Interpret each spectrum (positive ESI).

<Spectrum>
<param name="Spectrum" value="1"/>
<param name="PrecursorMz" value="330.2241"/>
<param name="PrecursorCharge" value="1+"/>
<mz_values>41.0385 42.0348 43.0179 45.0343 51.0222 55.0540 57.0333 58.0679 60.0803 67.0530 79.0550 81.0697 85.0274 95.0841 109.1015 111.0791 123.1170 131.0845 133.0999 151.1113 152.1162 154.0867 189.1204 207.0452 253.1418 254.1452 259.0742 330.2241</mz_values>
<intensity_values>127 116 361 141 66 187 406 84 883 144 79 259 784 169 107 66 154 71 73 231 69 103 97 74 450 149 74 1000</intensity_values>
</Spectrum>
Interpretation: [M+H]+ of CAR 10:1;O, C17H31NO5 (rule-based lipid annotation). Elutes at 418 s. Collision energy 20.
Peaks:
330.2241 precursor
253.1418 C14H21O4+ (loss of C3H11NO)
151.1113 C10H15O+
133.0999 C10H13+
131.0845 C10H11+
111.0791 C7H11O+
95.0841 C7H11+
85.0274 C4H5O2+
81.0697 C6H9+
67.0530 C5H7+
60.0803 C3H10N+
57.0333 C3H5O+
55.0540 C4H7+
51.0222 C4H3+
43.0179 C2H3O+
41.0385 C3H5+

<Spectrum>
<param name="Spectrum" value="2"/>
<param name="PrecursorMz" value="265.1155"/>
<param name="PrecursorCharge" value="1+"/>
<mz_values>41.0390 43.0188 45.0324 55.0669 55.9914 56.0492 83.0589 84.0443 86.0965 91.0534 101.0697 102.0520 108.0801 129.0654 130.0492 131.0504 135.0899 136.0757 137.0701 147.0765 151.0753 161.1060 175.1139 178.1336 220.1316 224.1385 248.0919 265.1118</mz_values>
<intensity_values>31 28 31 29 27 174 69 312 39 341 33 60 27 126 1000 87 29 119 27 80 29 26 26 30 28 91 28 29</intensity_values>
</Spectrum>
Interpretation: C13H16N2O4, seen as [M+H]+; assigned to Phenylacetylglutamine, NC(=O)CCC(NC(=O)Cc1ccccc1)C(=O)O. Class: Carboxylic acids and derivatives. Elutes at 426 s. Collision energy 20.
Ranked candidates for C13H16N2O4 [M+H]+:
0.92 Phenylacetylglutamine, NC(=O)CCC(NC(=O)Cc1ccccc1)C(=O)O
0.08 none of these
Peaks:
130.0492 C5H8NO3+
129.0654 C5H9N2O2+
91.0534 C7H7+ benzyl/tropylium
84.0443 C4H6NO+
83.0589 C4H7N2+
56.0492 C3H6N+

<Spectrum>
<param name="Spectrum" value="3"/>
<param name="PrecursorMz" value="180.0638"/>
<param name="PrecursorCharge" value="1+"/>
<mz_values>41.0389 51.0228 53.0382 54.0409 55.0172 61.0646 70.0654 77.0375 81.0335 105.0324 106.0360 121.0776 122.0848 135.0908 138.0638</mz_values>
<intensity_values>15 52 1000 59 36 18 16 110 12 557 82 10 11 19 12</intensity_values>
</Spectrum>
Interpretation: Ion formula C9H10NO3+; adduct and structure open. Class: Benzene and substituted derivatives. Elutes at 419 s. Collision energy 20.
Peaks:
105.0324 C7H5O+ (loss of C2H5NO2)
77.0375 C6H5+
53.0382 C4H5+
51.0228 C4H3+

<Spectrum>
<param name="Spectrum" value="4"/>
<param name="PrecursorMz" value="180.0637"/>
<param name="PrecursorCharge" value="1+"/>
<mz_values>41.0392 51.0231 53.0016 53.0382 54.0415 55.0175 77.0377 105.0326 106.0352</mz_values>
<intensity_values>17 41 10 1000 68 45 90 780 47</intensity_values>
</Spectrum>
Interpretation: Ion formula C9H10NO3+; adduct and structure open. Elutes at 421 s. Collision energy 20.
Peaks:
105.0326 C7H5O+ (loss of C2H5NO2)
77.0377 C6H5+
55.0175 C3H3O+
53.0382 C4H5+
51.0231 C4H3+

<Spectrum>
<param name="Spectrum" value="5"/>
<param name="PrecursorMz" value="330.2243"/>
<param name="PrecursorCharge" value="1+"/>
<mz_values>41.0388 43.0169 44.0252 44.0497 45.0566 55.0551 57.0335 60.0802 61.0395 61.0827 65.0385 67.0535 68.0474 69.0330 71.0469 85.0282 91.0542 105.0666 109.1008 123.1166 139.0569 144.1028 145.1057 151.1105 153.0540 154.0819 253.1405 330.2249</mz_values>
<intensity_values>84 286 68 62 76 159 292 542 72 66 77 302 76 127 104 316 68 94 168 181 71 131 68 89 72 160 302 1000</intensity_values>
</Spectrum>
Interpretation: Lipid: CAR 10:1;O (C17H31NO5, [M+H]+). Elutes at 418 s. Collision energy 20.
Peaks:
330.2249 precursor
153.0540 C8H9O3+
151.1105 C10H15O+
123.1166 C9H15+
109.1008 C8H13+
91.0542 C7H7+
85.0282 C4H5O2+
69.0330 C4H5O+
67.0535 C5H7+
65.0385 C5H5+
60.0802 C3H10N+
57.0335 C3H5O+
44.0497 C2H6N+
43.0169 C2H3O+
41.0388 C3H5+

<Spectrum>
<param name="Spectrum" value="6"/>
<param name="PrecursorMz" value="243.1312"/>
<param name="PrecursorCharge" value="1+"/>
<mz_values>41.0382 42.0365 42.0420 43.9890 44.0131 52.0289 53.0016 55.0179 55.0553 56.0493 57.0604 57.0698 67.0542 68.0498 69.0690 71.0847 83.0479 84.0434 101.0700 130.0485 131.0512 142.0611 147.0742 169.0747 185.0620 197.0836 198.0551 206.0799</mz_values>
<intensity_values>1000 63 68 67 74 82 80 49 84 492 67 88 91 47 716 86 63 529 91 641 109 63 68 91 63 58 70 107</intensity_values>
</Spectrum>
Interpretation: Ion C11H19N2O4+, likely [M+H]+ of C11H18N2O4; structure open. Class: Carboxylic acids and derivatives. Elutes at 419 s. Collision energy 20.
Peaks:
130.0485 C5H8NO3+
101.0700 C4H9N2O+
84.0434 C4H6NO+
83.0479 C5H7O+
71.0847 C5H11+
69.0690 C5H9+
68.0498 C4H6N+
67.0542 C5H7+
57.0698 C4H9+
56.0493 C3H6N+
55.0179 C3H3O+
53.0016 C3HO+
44.0131 CH2NO+
41.0382 C3H5+

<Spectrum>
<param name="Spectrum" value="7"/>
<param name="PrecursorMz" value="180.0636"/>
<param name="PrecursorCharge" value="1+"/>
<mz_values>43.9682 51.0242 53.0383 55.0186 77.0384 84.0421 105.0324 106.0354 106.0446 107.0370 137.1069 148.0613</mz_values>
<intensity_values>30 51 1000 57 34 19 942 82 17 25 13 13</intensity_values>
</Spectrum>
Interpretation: Ion formula C9H10NO3+; adduct and structure open. Elutes at 418 s. Collision energy 20.
Peaks:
105.0324 C7H5O+ (loss of C2H5NO2)
53.0383 C4H5+

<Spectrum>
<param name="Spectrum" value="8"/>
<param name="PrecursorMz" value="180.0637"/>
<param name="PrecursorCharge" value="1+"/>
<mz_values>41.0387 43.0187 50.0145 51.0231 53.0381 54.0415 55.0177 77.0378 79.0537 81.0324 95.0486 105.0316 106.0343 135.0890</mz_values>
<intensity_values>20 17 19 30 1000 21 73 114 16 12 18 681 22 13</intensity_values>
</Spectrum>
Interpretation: Ion formula C9H10NO3+; adduct and structure open. Class: Benzene and substituted derivatives. Elutes at 419 s. Collision energy 20.
Peaks:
77.0378 C6H5+
55.0177 C3H3O+
53.0381 C4H5+

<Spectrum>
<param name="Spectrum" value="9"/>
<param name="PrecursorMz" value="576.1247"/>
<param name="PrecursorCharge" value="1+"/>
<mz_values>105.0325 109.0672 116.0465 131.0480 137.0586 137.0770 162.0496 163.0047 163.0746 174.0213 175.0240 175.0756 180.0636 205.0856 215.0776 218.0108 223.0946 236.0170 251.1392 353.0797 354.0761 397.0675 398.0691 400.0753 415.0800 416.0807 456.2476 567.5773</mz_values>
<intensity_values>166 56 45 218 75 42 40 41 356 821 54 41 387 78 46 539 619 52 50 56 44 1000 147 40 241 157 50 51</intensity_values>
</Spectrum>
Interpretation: No confident match or formula. Elutes at 425 s. Collision energy 20.

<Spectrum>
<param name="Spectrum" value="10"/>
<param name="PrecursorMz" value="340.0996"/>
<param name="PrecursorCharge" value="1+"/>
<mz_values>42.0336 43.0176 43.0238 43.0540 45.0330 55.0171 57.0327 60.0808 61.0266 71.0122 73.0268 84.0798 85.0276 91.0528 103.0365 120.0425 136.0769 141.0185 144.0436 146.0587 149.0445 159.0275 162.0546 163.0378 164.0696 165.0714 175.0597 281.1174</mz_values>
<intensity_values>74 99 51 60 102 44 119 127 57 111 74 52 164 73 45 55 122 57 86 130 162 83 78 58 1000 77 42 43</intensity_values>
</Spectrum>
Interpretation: Ion C15H18NO8+, likely [M+H]+ of C15H17NO8; structure open. Class: Organooxygen compounds. Elutes at 422 s. Collision energy 20.
Ranked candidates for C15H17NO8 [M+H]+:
0.08 6-Hydroxy-5-methoxyindole glucuronide, COc1cc2cc[nH]c2cc1OC1OC(C(=O)O)C(O)C(O)C1O
0.06 C=CC(=O)Nc1ccc(OC2OC(C(=O)O)C(O)C(O)C2O)cc1
0.86 none of these
Peaks:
175.0597 C7H11O5+
164.0696 C9H10NO2+
163.0378 C9H7O3+
162.0546 C9H8NO2+
159.0275 C6H7O5+
146.0587 C9H8NO+
144.0436 C9H6NO+
120.0425 C7H6NO+
91.0528 C7H7+
85.0276 C4H5O2+
84.0798 C5H10N+
71.0122 C3H3O2+
60.0808 C3H10N+
57.0327 C3H5O+
55.0171 C3H3O+
45.0330 C2H5O+
43.0540 C3H7+
43.0176 C2H3O+
42.0336 C2H4N+

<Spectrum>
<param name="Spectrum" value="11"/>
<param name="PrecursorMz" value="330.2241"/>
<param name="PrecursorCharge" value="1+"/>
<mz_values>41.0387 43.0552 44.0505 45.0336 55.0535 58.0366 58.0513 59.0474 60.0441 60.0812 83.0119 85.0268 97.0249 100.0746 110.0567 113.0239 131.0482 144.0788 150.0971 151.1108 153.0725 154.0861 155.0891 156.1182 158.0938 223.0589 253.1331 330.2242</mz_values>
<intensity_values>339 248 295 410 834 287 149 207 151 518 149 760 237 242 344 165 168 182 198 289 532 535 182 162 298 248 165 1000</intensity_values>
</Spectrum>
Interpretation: Level 3: CAR 10:1;O | C17H31NO5 | [M+H]+. Only the carbons, unsaturation and extra oxygens of the chain are known. Elutes at 425 s. Collision energy 20.
Peaks:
330.2242 precursor
154.0861 C8H12NO2+
151.1108 C10H15O+
144.0788 C10H10N+
131.0482 C9H7O+
100.0746 C5H10NO+
83.0119 C4H3O2+
60.0812 C3H10N+
60.0441 C2H6NO+
55.0535 C4H7+
45.0336 C2H5O+
41.0387 C3H5+

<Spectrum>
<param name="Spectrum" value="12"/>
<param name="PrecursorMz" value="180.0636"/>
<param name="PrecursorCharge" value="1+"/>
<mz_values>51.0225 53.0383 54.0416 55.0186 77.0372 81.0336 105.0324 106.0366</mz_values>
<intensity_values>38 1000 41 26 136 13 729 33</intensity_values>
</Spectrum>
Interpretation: Ion formula C9H10NO3+; adduct and structure open. Class: Benzene and substituted derivatives. Elutes at 421 s. Collision energy 20.
Peaks:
105.0324 C7H5O+ (loss of C2H5NO2)
77.0372 C6H5+
53.0383 C4H5+

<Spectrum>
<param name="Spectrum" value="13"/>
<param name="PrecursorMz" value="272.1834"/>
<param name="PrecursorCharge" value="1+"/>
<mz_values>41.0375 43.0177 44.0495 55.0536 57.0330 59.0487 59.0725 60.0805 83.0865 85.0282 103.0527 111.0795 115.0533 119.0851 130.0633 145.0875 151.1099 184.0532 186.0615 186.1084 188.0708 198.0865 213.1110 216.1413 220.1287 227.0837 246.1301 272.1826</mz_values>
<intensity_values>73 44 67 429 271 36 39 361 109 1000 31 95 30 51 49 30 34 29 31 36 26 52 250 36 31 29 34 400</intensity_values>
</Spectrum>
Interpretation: acylcarnitine; CAR 7:1; C14H25NO4; [M+H]+. Elutes at 422 s. Collision energy 20.
Peaks:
272.1826 precursor
213.1110 C11H17O4+ (loss of C3H9N)
130.0633 C9H8N+
119.0851 C9H11+
111.0795 C7H11O+
85.0282 C4H5O2+
60.0805 C3H10N+
57.0330 C3H5O+
55.0536 C4H7+
44.0495 C2H6N+
43.0177 C2H3O+
41.0375 C3H5+

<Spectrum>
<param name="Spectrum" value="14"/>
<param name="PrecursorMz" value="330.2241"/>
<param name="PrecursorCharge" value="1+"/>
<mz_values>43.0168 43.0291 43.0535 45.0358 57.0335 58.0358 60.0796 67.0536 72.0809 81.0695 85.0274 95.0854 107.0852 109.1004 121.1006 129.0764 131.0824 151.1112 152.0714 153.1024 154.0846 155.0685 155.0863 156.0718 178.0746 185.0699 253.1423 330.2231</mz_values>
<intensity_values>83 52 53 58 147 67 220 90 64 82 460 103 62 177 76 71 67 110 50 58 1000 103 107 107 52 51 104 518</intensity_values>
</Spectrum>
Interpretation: Fragments are those of a acylcarnitine. Mass fits CAR 10:1;O, C17H31NO5, as [M+H]+. Elutes at 421 s. Collision energy 20.
Peaks:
330.2231 precursor
253.1423 C14H21O4+ (loss of C3H11NO)
155.0685 C8H11O3+
154.0846 C8H12NO2+
151.1112 C10H15O+
121.1006 C9H13+
109.1004 C8H13+
107.0852 C8H11+
95.0854 C7H11+
85.0274 C4H5O2+
81.0695 C6H9+
72.0809 C4H10N+
67.0536 C5H7+
60.0796 C3H10N+
57.0335 C3H5O+
43.0535 C3H7+
43.0168 C2H3O+

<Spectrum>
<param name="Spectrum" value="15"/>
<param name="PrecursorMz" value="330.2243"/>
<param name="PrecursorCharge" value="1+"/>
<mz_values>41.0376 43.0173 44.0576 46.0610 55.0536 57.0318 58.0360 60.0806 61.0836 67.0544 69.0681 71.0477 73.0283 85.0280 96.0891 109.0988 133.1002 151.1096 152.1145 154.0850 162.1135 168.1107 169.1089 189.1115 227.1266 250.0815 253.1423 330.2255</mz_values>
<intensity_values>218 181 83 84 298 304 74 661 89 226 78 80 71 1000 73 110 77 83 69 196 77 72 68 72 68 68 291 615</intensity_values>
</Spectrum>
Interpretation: Fragments are those of a acylcarnitine. Mass fits CAR 10:1;O, C17H31NO5, as [M+H]+. Elutes at 417 s. Collision energy 20.
Peaks:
330.2255 precursor
253.1423 C14H21O4+ (loss of C3H11NO)
227.1266 C12H19O4+
189.1115 C9H17O4+
154.0850 C8H12NO2+
133.1002 C10H13+
85.0280 C4H5O2+
73.0283 C3H5O2+
71.0477 C4H7O+
67.0544 C5H7+
60.0806 C3H10N+
55.0536 C4H7+
43.0173 C2H3O+
41.0376 C3H5+

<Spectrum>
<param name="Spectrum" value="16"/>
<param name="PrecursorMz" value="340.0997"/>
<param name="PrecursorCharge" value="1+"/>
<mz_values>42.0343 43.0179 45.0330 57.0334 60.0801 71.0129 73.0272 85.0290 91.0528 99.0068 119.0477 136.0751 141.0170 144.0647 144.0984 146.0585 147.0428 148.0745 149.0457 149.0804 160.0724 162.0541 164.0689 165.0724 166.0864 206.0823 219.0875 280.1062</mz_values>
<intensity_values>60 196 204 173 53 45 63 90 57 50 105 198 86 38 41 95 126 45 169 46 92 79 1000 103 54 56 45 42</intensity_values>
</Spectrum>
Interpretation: Ion C15H18NO8+, likely [M+H]+ of C15H17NO8; structure open. Elutes at 422 s. Collision energy 20.
Peaks:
164.0689 C9H10NO2+
162.0541 C9H8NO2+
149.0804 C6H13O4+
149.0457 C8H7NO2+•
148.0745 C9H10NO+
147.0428 C9H7O2+
146.0585 C9H8NO+
141.0170 C6H5O4+
136.0751 C8H10NO+
119.0477 C8H7O+
99.0068 C4H3O3+
91.0528 C7H7+
73.0272 C3H5O2+
71.0129 C3H3O2+
60.0801 C3H10N+
57.0334 C3H5O+
45.0330 C2H5O+
43.0179 C2H3O+
42.0343 C2H4N+

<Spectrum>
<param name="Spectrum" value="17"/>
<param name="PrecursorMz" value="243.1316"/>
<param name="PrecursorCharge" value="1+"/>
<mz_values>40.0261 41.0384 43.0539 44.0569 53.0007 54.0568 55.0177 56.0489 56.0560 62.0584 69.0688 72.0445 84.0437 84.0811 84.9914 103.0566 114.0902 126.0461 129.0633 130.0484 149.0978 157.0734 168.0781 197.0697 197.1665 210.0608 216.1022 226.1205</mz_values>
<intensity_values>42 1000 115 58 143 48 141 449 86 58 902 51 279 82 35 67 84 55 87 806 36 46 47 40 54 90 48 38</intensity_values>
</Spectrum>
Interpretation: Ion C11H19N2O4+, likely [M+H]+ of C11H18N2O4; structure open. Elutes at 420 s. Collision energy 20.
Peaks:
130.0484 C5H8NO3+
114.0902 C6H12NO+
84.0811 C5H10N+
84.0437 C4H6NO+
72.0445 C3H6NO+
69.0688 C5H9+
56.0489 C3H6N+
55.0177 C3H3O+
43.0539 C3H7+
41.0384 C3H5+

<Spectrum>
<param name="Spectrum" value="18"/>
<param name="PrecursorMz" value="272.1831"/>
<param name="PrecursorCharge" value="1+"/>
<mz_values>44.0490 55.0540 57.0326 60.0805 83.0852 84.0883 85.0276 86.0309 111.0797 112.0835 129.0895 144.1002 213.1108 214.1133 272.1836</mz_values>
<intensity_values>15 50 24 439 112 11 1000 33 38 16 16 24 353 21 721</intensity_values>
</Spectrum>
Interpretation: [M+H]+ of CAR 7:1, C14H25NO4 (rule-based lipid annotation). Double-bond position and branching are not determined. Elutes at 424 s. Collision energy 20.
Peaks:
272.1836 precursor
213.1108 C11H17O4+ (loss of C3H9N)
85.0276 C4H5O2+
83.0852 C6H11+
60.0805 C3H10N+
55.0540 C4H7+

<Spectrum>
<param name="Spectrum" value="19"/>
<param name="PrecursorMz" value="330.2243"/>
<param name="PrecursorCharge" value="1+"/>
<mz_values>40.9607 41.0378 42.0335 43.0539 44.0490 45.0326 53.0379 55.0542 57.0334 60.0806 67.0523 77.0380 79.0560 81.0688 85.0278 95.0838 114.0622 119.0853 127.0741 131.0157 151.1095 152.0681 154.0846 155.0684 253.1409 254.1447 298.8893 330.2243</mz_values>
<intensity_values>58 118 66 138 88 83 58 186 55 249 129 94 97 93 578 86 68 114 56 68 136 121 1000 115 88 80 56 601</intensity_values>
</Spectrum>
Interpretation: acylcarnitine; CAR 10:1;O; C17H31NO5; [M+H]+. Elutes at 420 s. Collision energy 20.
Peaks:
330.2243 precursor
253.1409 C14H21O4+ (loss of C3H11NO)
155.0684 C8H11O3+
154.0846 C8H12NO2+
127.0741 C7H11O2+
119.0853 C9H11+
85.0278 C4H5O2+
81.0688 C6H9+
77.0380 C6H5+
60.0806 C3H10N+
57.0334 C3H5O+
55.0542 C4H7+
53.0379 C4H5+
45.0326 C2H5O+
44.0490 C2H6N+
43.0539 C3H7+
42.0335 C2H4N+
41.0378 C3H5+

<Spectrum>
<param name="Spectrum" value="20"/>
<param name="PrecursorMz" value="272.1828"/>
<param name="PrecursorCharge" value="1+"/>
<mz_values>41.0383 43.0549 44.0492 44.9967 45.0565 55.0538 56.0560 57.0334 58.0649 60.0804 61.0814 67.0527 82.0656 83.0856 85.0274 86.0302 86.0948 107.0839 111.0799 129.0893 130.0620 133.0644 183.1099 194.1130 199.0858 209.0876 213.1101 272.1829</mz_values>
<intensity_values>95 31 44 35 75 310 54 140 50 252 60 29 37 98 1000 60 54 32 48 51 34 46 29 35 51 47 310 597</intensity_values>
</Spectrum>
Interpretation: CAR 7:1, C14H25NO4, [M+H]+; acylcarnitine by its class-specific fragments. Elutes at 423 s. Collision energy 20.
Peaks:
272.1829 precursor
213.1101 C11H17O4+ (loss of C3H9N)
133.0644 C9H9O+
129.0893 C7H13O2+
111.0799 C7H11O+
86.0948 C5H12N+
85.0274 C4H5O2+
83.0856 C6H11+
60.0804 C3H10N+
58.0649 C3H8N+
57.0334 C3H5O+
55.0538 C4H7+
44.0492 C2H6N+
41.0383 C3H5+

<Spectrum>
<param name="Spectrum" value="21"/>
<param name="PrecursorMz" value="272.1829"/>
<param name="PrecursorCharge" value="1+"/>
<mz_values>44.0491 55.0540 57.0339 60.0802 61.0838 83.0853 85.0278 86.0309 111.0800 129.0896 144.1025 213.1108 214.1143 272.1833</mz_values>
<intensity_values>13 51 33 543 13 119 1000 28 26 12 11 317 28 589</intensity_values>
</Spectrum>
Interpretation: CAR 7:1, C14H25NO4, [M+H]+; acylcarnitine by its class-specific fragments. The chain is known only by its carbons and double bonds. Elutes at 425 s. Collision energy 20.
Peaks:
272.1833 precursor
213.1108 C11H17O4+ (loss of C3H9N)
85.0278 C4H5O2+
83.0853 C6H11+
60.0802 C3H10N+
55.0540 C4H7+

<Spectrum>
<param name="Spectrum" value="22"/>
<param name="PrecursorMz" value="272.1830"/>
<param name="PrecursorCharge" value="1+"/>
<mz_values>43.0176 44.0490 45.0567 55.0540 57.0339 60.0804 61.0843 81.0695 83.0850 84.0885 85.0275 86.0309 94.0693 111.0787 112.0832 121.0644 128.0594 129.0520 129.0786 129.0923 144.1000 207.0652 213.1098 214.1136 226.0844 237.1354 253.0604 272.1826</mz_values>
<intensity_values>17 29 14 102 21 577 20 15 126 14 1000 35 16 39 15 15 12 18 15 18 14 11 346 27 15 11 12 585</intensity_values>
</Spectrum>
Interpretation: acylcarnitine; CAR 7:1; C14H25NO4; [M+H]+. Elutes at 423 s. Collision energy 20.
Peaks:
272.1826 precursor
213.1098 C11H17O4+ (loss of C3H9N)
85.0275 C4H5O2+
83.0850 C6H11+
60.0804 C3H10N+
55.0540 C4H7+

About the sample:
Sample origin: Homo sapiens
Acquired on: Bruker TIMS tof MS
Run details: extract: FASP residue (concentrate); material: urine; chromatography: Reversed phase; Bruker Intensity Solo 1.8 C18-2 (2.1 × 100 mm 1.8 μm 90 Å)
Data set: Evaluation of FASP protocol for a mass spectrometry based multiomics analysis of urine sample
